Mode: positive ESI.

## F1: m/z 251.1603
70.0655,6 "C4H8N+"
72.0812,100 "C4H10N+"
84.0810,5 "C5H10N+"
84.9599,2
89.1075,5 "C4H13N2+"
154.0867,2
162.0764,2
198.1126,32 "C10H16NO3+"
215.1394,20 "C10H19N2O3+"
216.1235,36 "C10H18NO4+"
232.9284,5
233.1498,14 "C10H21N2O4+"
234.1340,9 "C10H20NO5+"
251.1605,48 "precursor"
Likely formula C10H22N2O5 ([M+H]+, ion C10H23N2O5+). (p = 1.00). tR 0.2 min.
Possible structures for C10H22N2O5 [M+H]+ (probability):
- NCCCCNCC(=O)C(O)C(O)C(O)CO (in silico): 0.05
- NCCCCNC1C(O)OC(CO)C(O)C1O (in silico): 0.04
- NCCCCNCC1(O)OC(CO)C(O)C1O (in silico): 0.04
- NCCCCNC(C=O)C(O)C(O)C(O)CO (in silico): 0.03
- none of these: 0.84

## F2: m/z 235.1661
72.0812,38 "C4H10N+"
81.0337,12 "C5H5O+"
84.0810,96 "C5H10N+"
86.0966,100 "C5H12N+"
103.1230,15 "C5H15N2+"
164.1072,29 "C10H14NO+"
172.9522,9
181.1338,9 "C10H17N2O+"
182.1178,41 "C10H16NO2+"
199.1442,37 "C10H19N2O2+"
200.1283,21 "C10H18NO3+"
217.1549,19 "C10H21N2O3+"
218.1391,13 "C10H20NO4+"
235.1655,47 "precursor"
Likely formula C10H22N2O4 ([M+H]+, ion C10H23N2O4+). Class: Organooxygen compounds. (p = 0.95). tR 0.3 min.
Possible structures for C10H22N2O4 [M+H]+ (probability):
- 1-(5-aminopentylamino)-3,4,5-trihydroxypentan-2-one, NCCCCCNCC(=O)C(O)C(O)CO: 0.39
- NCCCCCNCC1OC(O)C(O)C1O (in silico): 0.03
- none of these: 0.58

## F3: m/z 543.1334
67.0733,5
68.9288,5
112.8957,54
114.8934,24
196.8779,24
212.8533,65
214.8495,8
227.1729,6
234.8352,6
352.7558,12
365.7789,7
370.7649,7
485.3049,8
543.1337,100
No annotation. tR 0.3 min.

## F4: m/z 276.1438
84.0446,13 "C4H6NO+"
86.0967,18 "C5H12N+"
88.0396,9 "C3H6NO2+"
97.0285,10 "C5H5O2+"
126.0551,30 "C6H8NO2+"
132.1021,11 "C6H14NO2+"
138.0551,100 "C7H8NO2+"
144.0657,26 "C6H10NO3+"
168.0658,18
172.9526,11
186.0764,11 "C8H12NO4+"
230.1391,31 "C11H20NO4+"
258.1341,29 "C12H20NO5+"
276.1451,23 "precursor"
The ion is C12H22NO6+. Class: Carboxylic acids and derivatives. (p = 1.00). tR 0.4 min.
Possible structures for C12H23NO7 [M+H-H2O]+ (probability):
- CC(C)CC(NC(C=O)C(O)C(O)C(O)CO)C(=O)O: 0.25
- CC(C)CC(NCC(=O)C(O)C(O)C(O)CO)C(=O)O: 0.06
- none of these: 0.69

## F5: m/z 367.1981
70.0656,100 "C4H8N+"
98.0602,39 "C5H8NO+"
116.0708,3
126.0551,51 "C6H8NO2+"
127.0868,40 "C6H11N2O+"
155.0817,31 "C7H11N2O2+"
167.1183,12 "C9H15N2O+"
173.0924,86 "C7H13N2O3+"
195.1131,25 "C10H15N2O2+"
213.1237,25 "C10H17N2O3+"
252.1345,8 "C12H18N3O3+"
270.1453,87 "C12H20N3O4+"
367.1982,58 "precursor"
Likely formula C17H26N4O5 ([M+H]+, ion C17H27N4O5+). (p = 1.00). tR 0.4 min.
Possible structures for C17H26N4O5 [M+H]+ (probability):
- O=C(O)CNC(=O)C1CCCN1C(=O)C1CCCN1C(=O)C1CCCN1 (in silico): 0.09
- O=C(O)C1CCCN1C(=O)CNC(=O)C1CCCN1C(=O)C1CCCN1 (in silico): 0.07
- none of these: 0.84

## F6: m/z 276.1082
84.0446,11 "C4H6NO+"
86.0967,11 "C5H12N+"
88.0396,6 "C3H6NO2+"
96.0446,6 "C5H6NO+"
98.0602,7 "C5H8NO+"
126.0551,27 "C6H8NO2+"
132.1021,7 "C6H14NO2+"
138.0551,100 "C7H8NO2+"
144.0657,22 "C6H10NO3+"
168.0658,17 "C8H10NO3+"
172.9525,8
186.0763,11 "C8H12NO4+"
230.1391,17
258.1338,15
The ion is C11H18NO7+. (p = 0.99). tR 0.4 min.
Possible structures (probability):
- CC(O)=NC1C2OCC(O2)C(O)C1OC(C)C(=O)O as [M+H]+: 0.18
- N-Acetylmuramic Acid, CC(=O)NC1C(O)OC(CO)C(O)C1OC(C)C(=O)O as [M+H-H2O]+: 0.16
- none of these: 0.66

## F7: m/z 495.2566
70.0656,100 "C4H8N+"
98.0601,31 "C5H8NO+"
126.0550,41 "C6H8NO2+"
127.0867,64 "C6H11N2O+"
141.1021,13 "C7H13N2O+"
155.0819,64 "C7H11N2O2+"
169.0976,17 "C8H13N2O2+"
195.1133,19 "C10H15N2O2+"
244.1298,30 "C10H18N3O4+"
252.1343,17 "C12H18N3O3+"
301.1511,25 "C12H21N4O5+"
341.1828,50 "C15H25N4O5+"
398.2031,32 "C17H28N5O6+"
495.2573,41 "precursor"
Likely formula C22H34N6O7 ([M+H]+, ion C22H35N6O7+). Class: Polypeptides. (p = 0.91). tR 0.4 min.
Possible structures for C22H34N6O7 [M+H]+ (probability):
- NCC(=O)N1CCCC1C(=O)N1CCCC1C(=O)N1CCCC1C(=O)NC(CCC(N)=O)C(=O)O (in silico): 0.23
- none of these: 0.77

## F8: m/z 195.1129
70.0656,4 "C4H8N+"
87.0443,2 "C4H7O2+"
89.0600,3
95.0607,3 "C5H7N2+"
108.0808,2 "C7H10N+"
125.0708,2 "C6H9N2O+"
149.1075,7 "C9H13N2+"
154.9421,4
172.9529,14
177.0670,3
177.1024,29 "C10H13N2O+"
190.9644,6
191.0220,3
195.1128,100 "precursor"
The ion is C10H15N2O2+. (p = 0.90). tR 0.4 min.
Possible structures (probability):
- MDAI, NC1Cc2cc3c(cc2C1)OCO3 as [M+NH4]+: 0.08
- Laccarin, CC(O)=C1C(O)=NC2C1=NCCC2C as [M+H]+: 0.04
- none of these: 0.88

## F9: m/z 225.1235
70.0655,6 "C4H8N+"
84.0813,5 "C5H10N+"
95.0607,4 "C5H7N2+"
100.0760,5 "C5H10NO+"
128.0707,20 "C6H10NO2+"
156.9750,9
165.1022,9 "C9H13N2O+"
172.9535,5
174.9861,5
179.1182,9 "C10H15N2O+"
189.1025,12 "C11H13N2O+"
207.0789,7
207.1131,46 "C11H15N2O2+"
225.1250,100 "precursor"
Likely formula C11H16N2O3 ([M+H]+, ion C11H17N2O3+). (p = 0.89). tR 0.4 min.

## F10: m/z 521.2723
70.0656,50 "C4H8N+"
98.0601,13 "C5H8NO+"
126.0550,19 "C6H8NO2+"
127.0867,70 "C6H11N2O+"
155.0817,100 "C7H11N2O2+"
167.1175,13 "C9H15N2O+"
173.0922,23 "C7H13N2O3+"
195.1131,18 "C10H15N2O2+"
252.1350,20 "C12H18N3O3+"
270.1453,41 "C12H20N3O4+"
327.1674,6 "C14H23N4O5+"
349.1883,16 "C17H25N4O4+"
367.1987,63 "C17H27N4O5+"
521.2708,10 "precursor"
Likely formula C24H36N6O7 ([M+H]+, ion C24H37N6O7+). Class: Polypeptides. (p = 1.00). tR 0.4 min.
Possible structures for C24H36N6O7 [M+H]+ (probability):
- NCC(=O)N1CCCC1C(=O)N1CCCC1C(=O)N1CCCC1C(=O)N1CCCC1C(=O)NCC(=O)O (in silico): 0.19
- O=C(NCC(=O)N1CCCC1C(=O)N1CCCC1C(=O)NCC(=O)N1CCCC1C(=O)O)C1CCCN1: 0.11
- none of these: 0.70

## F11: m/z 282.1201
70.0656,2
136.0620,18 "C5H6N5+"
150.0777,100 "C6H8N5+"
282.1193,18 "precursor"
The ion is C11H16N5O4+. (p = 0.98). tR 0.5 min.

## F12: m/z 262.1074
60.0813,3 "C3H10N+"
70.0656,4 "C4H8N+"
85.0287,25 "C4H5O2+"
86.0965,3
103.0391,3 "C4H7O3+"
128.0707,4 "C6H10NO2+"
185.0821,3
188.0705,7 "C11H10NO2+"
203.0930,4
216.1231,7
230.0806,5 "C13H12NO3+"
244.1175,3
245.1048,4 "C14H15NO3+•"
262.1077,100 "precursor"
The ion is C14H16NO4+. (p = 0.92). tR 0.5 min.

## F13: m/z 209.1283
70.0653,5 "C4H8N+"
87.0439,3 "C4H7O2+"
95.0603,3 "C5H7N2+"
103.0388,3
121.0645,3 "C8H9O+"
122.0964,3 "C8H12N+"
149.0598,4 "C9H9O2+"
163.1228,3 "C10H15N2+"
166.0867,7 "C9H12NO2+"
177.0546,12
191.0821,9
191.1178,20 "C11H15N2O+"
192.1014,3 "C11H14NO2+"
209.1285,100 "precursor"
The ion is C11H17N2O2+. (p = 0.93). tR 0.5 min.

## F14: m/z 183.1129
95.0493,19 "C6H7O+"
109.0651,6 "C7H9O+"
123.0442,15 "C7H7O2+"
123.0806,9 "C8H11O+"
125.0234,14
137.0599,8 "C8H9O2+"
137.0711,8 "C7H9N2O+"
137.1072,26 "C8H13N2+"
147.0553,5
155.0703,5
165.0544,5
165.0662,10
165.1025,100 "C9H13N2O+"
183.1132,82 "precursor"
Likely formula C9H14N2O2 ([M+H]+, ion C9H15N2O2+). (p = 0.77). tR 0.5 min.

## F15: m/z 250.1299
70.0657,3 "C4H8N+"
72.0812,5 "C4H10N+"
84.0811,3 "C5H10N+"
94.0652,3 "C6H8N+"
97.0649,20 "C6H9O+"
98.0600,4 "C5H8NO+"
120.0808,3 "C8H10N+"
136.0618,67 "C5H6N5+"
137.0453,4 "C5H5N4O+"
164.1072,5
190.1223,4
204.1384,4
232.1341,21
250.1304,100 "precursor"
Likely formula C11H15N5O2 ([M+H]+, ion C11H16N5O2+). (p = 0.91). tR 0.5 min.

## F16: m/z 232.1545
60.0813,10 "C3H10N+"
85.0286,100 "C4H5O2+"
94.0652,4
95.0604,3
97.0649,7
132.0293,2
144.1021,2 "C7H14NO2+"
173.0811,20 "C8H13O4+"
188.1184,6
232.1546,43 "precursor"
Lipid CAR 4:0 (C11H22NO4, [M]+), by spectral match. Branching and the place of the chain on the backbone are not determined. tR 0.6 min.

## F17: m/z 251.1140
69.0703,6 "C5H9+"
73.0652,5 "C4H9O+"
97.0649,19 "C6H9O+"
115.0756,3
137.0459,100 "C5H5N4O+"
175.0616,2
233.1029,7 "C11H13N4O2+"
233.1294,5
251.1138,55 "precursor"
Likely formula C11H14N4O3 ([M+H]+, ion C11H15N4O3+). (p = 0.94). tR 0.6 min.
Possible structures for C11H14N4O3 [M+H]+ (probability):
- O=C(O)CCCCCn1cnc2c(=O)[nH]cnc21 (in silico): 0.18
- Aristeromycin M, CC1CC(n2cnc3c(=O)[nH]cnc32)C(O)C1O: 0.06
- none of these: 0.76

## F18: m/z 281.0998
61.0740,4
70.0654,6 "C4H8N+"
72.0810,6 "C4H10N+"
104.0529,5
107.0854,6
120.0656,9 "C4H10NO3+"
136.0620,100 "C5H6N5+"
136.0757,25
162.0414,74 "C6H4N5O+"
174.9844,7
201.0957,6
263.0531,12
263.1392,13
281.1012,55 "precursor"
Likely formula C10H12N6O4 ([M+H]+, ion C10H13N6O4+). (p = 0.91). tR 0.7 min.
Possible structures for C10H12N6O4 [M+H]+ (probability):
- 3-hydroxy-2-(7H-purin-6-ylcarbamoylamino)butanoic acid, CC(O)C(NC(=O)Nc1ncnc2nc[nH]c12)C(=O)O: 0.47
- none of these: 0.53

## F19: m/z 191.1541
56.9653,2
84.0810,33 "C5H10N+"
94.0652,2 "C6H8N+"
110.0965,5 "C7H12N+"
118.0463,6
120.0810,2 "C8H10N+"
122.0965,15 "C8H12N+"
125.0962,2
148.1123,3 "C10H14N+"
162.0807,2
171.0857,9
172.9525,3
174.1280,4 "C12H16N+"
191.1545,100 "precursor"
The ion is C12H19N2+. (p = 0.92). tR 0.7 min.

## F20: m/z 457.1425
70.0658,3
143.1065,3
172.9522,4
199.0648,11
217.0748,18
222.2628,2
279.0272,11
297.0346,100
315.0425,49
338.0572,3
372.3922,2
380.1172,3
Unknown. tR 0.7 min.

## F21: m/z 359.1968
82.0653,14 "C5H8N+"
84.0810,38 "C5H10N+"
96.0809,26 "C6H10N+"
110.0965,17 "C7H12N+"
112.1123,20 "C7H14N+"
120.0810,30 "C8H10N+"
169.0499,17 "C8H9O4+"
189.1387,100 "C12H17N2+"
190.1464,30 "C12H18N2+•"
191.1545,56 "C12H19N2+"
230.0812,20 "C13H12NO3+"
327.1704,75 "C19H23N2O3+"
341.1852,13 "C20H25N2O3+"
359.1978,44 "precursor"
Likely formula C20H26N2O4 ([M+H]+, ion C20H27N2O4+). (p = 0.70). tR 0.9 min.

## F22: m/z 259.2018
70.0655,3
72.0811,100 "C4H10N+"
84.0811,3
109.0764,3
121.9185,3
128.0707,50 "C6H10NO2+"
172.9520,2
242.1761,11 "C13H24NO3+"
259.2026,14 "precursor"
Likely formula C13H26N2O3 ([M+H]+, ion C13H27N2O3+). (p = 0.94). tR 0.9 min.

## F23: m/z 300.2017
70.0654,4
72.0812,24
89.0599,100 "C4H9O2+"
133.0861,52 "C6H13O3+"
177.1124,12
183.1015,9 "C10H15O3+"
193.7668,3
229.1008,6
266.9753,4
282.1361,7
283.1750,40 "C12H27O7+"
The ion is C12H30NO7+. (p = 1.00). tR 1.2 min.

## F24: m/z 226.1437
108.0808,29 "C7H10N+"
109.0649,39 "C7H9O+"
138.0913,28 "C8H12NO+"
140.1069,19 "C8H14NO+"
149.0959,20 "C10H13O+"
150.0914,36 "C9H12NO+"
151.0756,35 "C9H11O2+"
185.0490,39
190.1228,56 "C12H16NO+"
203.0592,32
208.1025,31
208.1327,72 "C12H18NO2+"
208.1695,36
226.1439,100 "precursor"
The ion is C12H20NO3+. (p = 0.99). tR 1.3 min.

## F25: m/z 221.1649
58.0656,5 "C3H8N+"
82.0654,19 "C5H8N+"
112.0755,6 "C6H10NO+"
122.0963,6 "C8H12N+"
134.0966,10 "C9H12N+"
140.1073,21 "C8H14NO+"
146.0966,100 "C10H12N+"
160.0997,15 "C10H12N2+•"
161.1077,7 "C10H13N2+"
163.1230,11 "C10H15N2+"
175.1233,6 "C11H15N2+"
186.1279,24 "C13H16N+"
203.1546,48 "C13H19N2+"
221.1651,67 "precursor"
Likely formula C13H20N2O ([M+H]+, ion C13H21N2O+). (p = 0.86). tR 1.6 min.

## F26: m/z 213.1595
70.0655,5 "C4H8N+"
81.0451,8 "C4H5N2+"
83.0606,8 "C4H7N2+"
107.0491,15 "C7H7O+"
109.0649,5 "C7H9O+"
125.0601,5 "C7H9O2+"
135.0439,7
140.0472,12
155.0707,25
163.0392,23
167.0704,8
177.1389,30 "C11H17N2+"
195.1497,69 "C11H19N2O+"
213.1600,100 "precursor"
Likely formula C11H20N2O2 ([M+H]+, ion C11H21N2O2+). (p = 0.96). tR 1.8 min.

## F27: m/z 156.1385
55.0548,5 "C4H7+"
56.0502,2
56.9654,6
67.0547,4 "C5H7+"
69.0703,14 "C5H9+"
71.0492,2
95.0858,5 "C7H11+"
111.0808,3
112.1123,23 "C7H14N+"
113.9641,2
115.9642,5
128.1435,100 "C8H18N+"
138.1279,3
156.1386,55 "precursor"
Likely formula C9H17NO ([M+H]+, ion C9H18NO+). (p = 0.73). tR 1.9 min.

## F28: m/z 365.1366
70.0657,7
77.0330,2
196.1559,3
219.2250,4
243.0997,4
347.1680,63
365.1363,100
Unknown. tR 1.9 min.

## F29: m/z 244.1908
70.0656,8 "C4H8N+"
84.0814,5 "C5H10N+"
86.0602,100 "C4H8NO+"
86.0963,4 "C5H12N+"
96.0443,4
97.1011,5 "C7H13+"
122.0080,3
125.0961,12 "C8H13O+"
143.1068,45 "C8H15O2+"
166.0856,4
168.1384,7 "C10H18NO+"
200.0261,4
226.1439,13
244.1911,69 "precursor"
Likely formula C13H25NO3 ([M+H]+, ion C13H26NO3+). (p = 0.84). tR 2.1 min.

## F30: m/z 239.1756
89.0595,6
99.0440,8 "C5H7O2+"
109.0646,5 "C7H9O+"
125.0600,4 "C7H9O2+"
135.0808,4 "C9H11O+"
151.0755,4 "C9H11O2+"
153.0908,5 "C9H13O2+"
161.0961,4 "C11H13O+"
164.1070,6 "C10H14NO+"
179.1066,4 "C11H15O2+"
181.0855,7
221.1172,8
221.1652,90 "C13H21N2O+"
239.1755,100 "precursor"
The ion is C13H23N2O2+. (p = 0.99). tR 2.2 min.

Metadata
Sample origin: Homo sapiens
Mass spectrometer: Q Exactive
Preparation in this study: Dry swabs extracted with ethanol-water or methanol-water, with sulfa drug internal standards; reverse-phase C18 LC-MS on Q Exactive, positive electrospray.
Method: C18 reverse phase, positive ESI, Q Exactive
Treatment: bacteriophage therapy with antibiotics
Time: day 4
Extract: methanol-water (4:1)
Clinical group: Staphylococcus aureus device infection
Material: saliva swab
Dataset: Bacteriophage
